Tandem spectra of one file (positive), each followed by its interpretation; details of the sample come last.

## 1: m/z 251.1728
(251.1730,100) "precursor" | (89.0597,46) | (59.0495,44) "C3H7O+" | (80.9480,15) | (84.9597,12)
(228.9141,9) | (205.9073,6)
ID: The ion is C12H24N2NaO2+. Another ion of the same compound would help confirm this. Observed at 206 s.

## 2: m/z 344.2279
(89.0598,100) "C4H9O2+" | (133.0858,73) "C6H13O3+" | (327.2025,22) "C14H31O8+ (loss of NH3)" | (177.1125,8) "C8H17O4+" | (118.1319,6)
(92.1052,6) | (303.9287,6) | (163.0752,5) "C10H11O2+" | (87.0315,5) | (62.0218,4)
ID: heptaethylene glycol, OCCOCCOCCOCCOCCOCCOCCO or a close isomer (C14H30O8, [M+NH4]+). Class: Organooxygen compounds. Observed at 139 s.
Structure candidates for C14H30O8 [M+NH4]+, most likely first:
  0.47 heptaethylene glycol, OCCOCCOCCOCCOCCOCCOCCO
  0.53 other

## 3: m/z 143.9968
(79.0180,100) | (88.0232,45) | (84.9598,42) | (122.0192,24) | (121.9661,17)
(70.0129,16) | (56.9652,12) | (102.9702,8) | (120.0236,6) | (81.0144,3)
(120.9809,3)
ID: No confident match or formula. Observed at 217 s.

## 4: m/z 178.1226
(178.1227,100) "precursor" | (119.0492,50) "C8H7O+ (loss of C3H9N)" | (58.0656,18) "C3H8N+" | (91.0544,11) "C7H7+ (loss of C4H9NO)" | (128.9508,8)
(155.9751,8) | (131.9744,6) | (146.9613,5) | (149.9846,4) | (135.9451,4)
(172.9530,3) | (55.9348,3) | (113.9632,3) | (153.9559,2) | (88.0215,2)
(118.0866,1)
ID: The ion is C11H16NO+. Observed at 152 s.
Structure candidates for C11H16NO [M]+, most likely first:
  0.28 (2-formylphenyl)methyl-trimethylazanium, C[N+](C)(C)Cc1ccccc1C=O
  0.17 trimethyl(phenacyl)azanium, C[N+](C)(C)CC(=O)c1ccccc1
  0.11 (3-formylphenyl)methyl-trimethylazanium, C[N+](C)(C)Cc1cccc(C=O)c1
  0.07 (4-formylphenyl)methyl-trimethylazanium, C[N+](C)(C)Cc1ccc(C=O)cc1
  0.37 other

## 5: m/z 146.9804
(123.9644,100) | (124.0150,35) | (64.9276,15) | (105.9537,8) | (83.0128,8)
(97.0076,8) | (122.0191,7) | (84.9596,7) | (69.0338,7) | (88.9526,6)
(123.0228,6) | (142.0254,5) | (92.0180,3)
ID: No annotation. Observed at 201 s.

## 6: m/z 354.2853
(59.0496,100) "C3H7O+" | (117.0911,49) "C6H13O2+" | (309.2259,21) "C15H33O6+ (loss of C2H7N)" | (175.1330,17) "C9H19O3+" | (57.0341,5) "C3H5O+"
(308.8997,4) | (336.6928,3)
ID: C17H40NO6+; most likely C17H36O6 as [M+NH4]+. No structure assigned. Class: Organooxygen compounds. Observed at 200 s.
Structure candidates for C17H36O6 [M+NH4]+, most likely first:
  0.46 CCOCC(C)OCC(C)OCC(C)OCC(C)OCC(C)O
  0.29 CCOC(C)COC(C)COC(C)COC(C)COC(C)CO
  0.25 other

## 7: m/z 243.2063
(226.1805,100) "C13H24NO2+ (loss of NH3)" | (180.1742,19) "C12H22N+ (loss of CH5NO2)" | (81.0700,10) "C6H9+" | (95.0854,6) "C7H11+" | (163.1476,5) "C12H19+ (loss of CH8N2O2)"
(227.1840,4) | (243.2066,4) "precursor" | (121.1015,4) | (208.1698,3) | (161.1323,3)
ID: C13H27N2O2+; most likely C13H26N2O2 as [M+H]+. No structure assigned. Observed at 229 s.
Structure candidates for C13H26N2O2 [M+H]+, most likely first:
  0.39 tridecanediamide, NC(=O)CCCCCCCCCCCC(N)=O
  0.61 other

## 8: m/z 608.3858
(89.0597,100) "C4H9O2+" | (133.0861,47) "C6H13O3+" | (177.1122,13) "C8H17O4+" | (87.0443,6) "C4H7O2+" | (131.0708,4)
ID: HO-PEG13-OH, OCCOCCOCCOCCOCCOCCOCCOCCOCCOCCOCCOCCOCCO; C26H54O14, [M+NH4]+. No standard was run. Class: Organooxygen compounds. Observed at 183 s.
Structure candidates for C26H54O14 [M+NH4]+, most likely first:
  0.97 HO-PEG13-OH, OCCOCCOCCOCCOCCOCCOCCOCCOCCOCCOCCOCCOCCO
  0.03 other

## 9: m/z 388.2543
(89.0598,100) "C4H9O2+" | (133.0861,64) "C6H13O3+" | (177.1120,27) "C8H17O4+" | (371.2276,23) "C16H35O9+ (loss of NH3)" | (310.3771,5)
(131.0710,5) "C6H11O3+" | (68.0114,4)
ID: Octaethylene glycol, OCCOCCOCCOCCOCCOCCOCCOCCO; C16H34O9, [M+NH4]+. No standard was run. Class: Organooxygen compounds. Observed at 150 s.
Structure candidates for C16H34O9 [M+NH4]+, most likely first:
  0.90 Octaethylene glycol, OCCOCCOCCOCCOCCOCCOCCOCCO
  0.10 other

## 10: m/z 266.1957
(115.0754,100) "C6H11O2+" | (59.0496,75) "C3H7O+" | (117.0910,15) "C6H13O2+" | (97.0649,15) "C6H9O+" | (57.0340,7) "C3H5O+"
(75.0444,6) "C3H7O2+" | (231.1589,6) "C12H23O4+ (loss of H2O + NH3)" | (237.9076,4) | (123.0064,4)
ID: C12H28NO5+; most likely C12H24O5 as [M+NH4]+. No structure assigned. Class: Organooxygen compounds. Observed at 169 s.

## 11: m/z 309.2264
(59.0496,100) "C3H7O+" | (117.0910,23) "C6H13O2+" | (57.0340,11) "C3H5O+"
ID: C15H33O6+; most likely C15H32O6 as [M+H]+. No structure assigned. Observed at 208 s.
Structure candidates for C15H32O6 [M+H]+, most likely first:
  0.28 PPG (5), CC(O)COC(C)COC(C)COC(C)COC(C)CO
  0.08 CC(O)COCC(C)OC(C)COCC(C)OC(C)CO
  0.04 CC(O)COC(C)COCC(C)OCC(C)OCC(C)O
  0.03 OCCCOCCCOCCCOCCCOCCCO
  0.57 other

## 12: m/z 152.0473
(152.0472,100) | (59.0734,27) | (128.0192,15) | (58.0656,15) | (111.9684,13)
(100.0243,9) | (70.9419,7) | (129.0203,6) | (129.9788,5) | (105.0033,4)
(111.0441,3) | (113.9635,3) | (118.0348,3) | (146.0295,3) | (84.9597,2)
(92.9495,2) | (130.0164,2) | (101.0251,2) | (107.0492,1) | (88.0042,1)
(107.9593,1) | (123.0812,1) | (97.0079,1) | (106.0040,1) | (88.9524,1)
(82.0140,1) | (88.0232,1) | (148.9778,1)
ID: No confident match or formula. Observed at 44 s.

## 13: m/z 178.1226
(178.1228,100) "precursor" | (119.0493,44) "C8H7O+ (loss of C3H9N)" | (58.0656,20) "C3H8N+" | (91.0543,11) "C7H7+ (loss of C4H9NO)" | (155.9749,8)
(131.9743,8) | (128.9508,7) | (146.9616,6) | (88.0216,4) | (55.9349,3)
(118.0860,3) | (149.9849,2) | (88.9685,1)
ID: The ion is C11H16NO+. Observed at 173 s.
Structure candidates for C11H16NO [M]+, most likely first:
  0.28 (2-formylphenyl)methyl-trimethylazanium, C[N+](C)(C)Cc1ccccc1C=O
  0.17 trimethyl(phenacyl)azanium, C[N+](C)(C)CC(=O)c1ccccc1
  0.11 (3-formylphenyl)methyl-trimethylazanium, C[N+](C)(C)Cc1cccc(C=O)c1
  0.07 (4-formylphenyl)methyl-trimethylazanium, C[N+](C)(C)Cc1ccc(C=O)cc1
  0.37 other

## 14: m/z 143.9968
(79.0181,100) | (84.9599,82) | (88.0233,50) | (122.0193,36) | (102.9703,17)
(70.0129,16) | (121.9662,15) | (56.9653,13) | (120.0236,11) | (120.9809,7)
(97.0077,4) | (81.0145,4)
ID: Unknown. Observed at 176 s.

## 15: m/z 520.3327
(89.0598,100) "C4H9O2+" | (133.0859,60) "C6H13O3+" | (177.1127,10) "C8H17O4+" | (87.0443,10) "C4H7O2+" | (503.3099,4) "C22H47O12+ (loss of NH3)"
(168.0148,3)
ID: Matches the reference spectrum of undecaethylene glycol. Formula C22H46O12, ion [M+NH4]+, structure OCCOCCOCCOCCOCCOCCOCCOCCOCCOCCOCCO. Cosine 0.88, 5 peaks. Observed at 173 s.

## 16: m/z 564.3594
(89.0598,100) "C4H9O2+" | (133.0859,63) "C6H13O3+" | (177.1125,12) "C8H17O4+" | (87.0442,10) "C4H7O2+" | (131.0706,3) "C6H11O3+"
ID: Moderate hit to dodecaethylene glycol, OCCOCCOCCOCCOCCOCCOCCOCCOCCOCCOCCOCCO; C24H50O13 as [M+NH4]+. The formula is firmer than the structure. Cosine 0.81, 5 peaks. Observed at 178 s.

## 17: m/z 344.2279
(89.0597,100) "C4H9O2+" | (133.0860,67) "C6H13O3+" | (327.2009,38) "C14H31O8+ (loss of NH3)" | (177.1122,20) "C8H17O4+" | (232.9285,6)
ID: heptaethylene glycol, OCCOCCOCCOCCOCCOCCOCCO or a close isomer (C14H30O8, [M+NH4]+). Class: Organooxygen compounds. Observed at 18 s.
Structure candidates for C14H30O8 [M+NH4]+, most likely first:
  0.48 heptaethylene glycol, OCCOCCOCCOCCOCCOCCOCCO
  0.52 other

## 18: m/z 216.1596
(198.1490,100) "C11H20NO2+ (loss of H2O)" | (135.1169,24) "C10H15+ (loss of CH7NO3)" | (152.1430,17) "C10H18N+ (loss of CH2O2 + H2O)" | (198.1866,12) | (153.1280,12) "C10H17O+ (loss of CH5NO2)"
(157.0266,11) | (69.0703,10) "C5H9+" | (107.0856,10) "C8H11+" | (170.1540,9) "C10H20NO+ (loss of CH2O2)" | (180.1383,6) "C11H18NO+ (loss of 2 H2O)"
(163.1124,5) "C11H15O+ (loss of 2 H2O + NH3)" | (181.1225,5) "C11H17O2+ (loss of H2O + NH3)" | (151.9377,5) | (80.9482,4) | (92.9499,4)
(199.1514,3) | (79.0548,3) | (93.0700,3) | (97.0646,3)
ID: C11H22NO3+; most likely C11H21NO3 as [M+H]+. No structure assigned. Observed at 210 s.

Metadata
Instrument: Q Exactive
Run type: blank
Method: C18 RP-UHPLC, positive mode, Q Exactive
Project: FOOD Project - Baby Formula
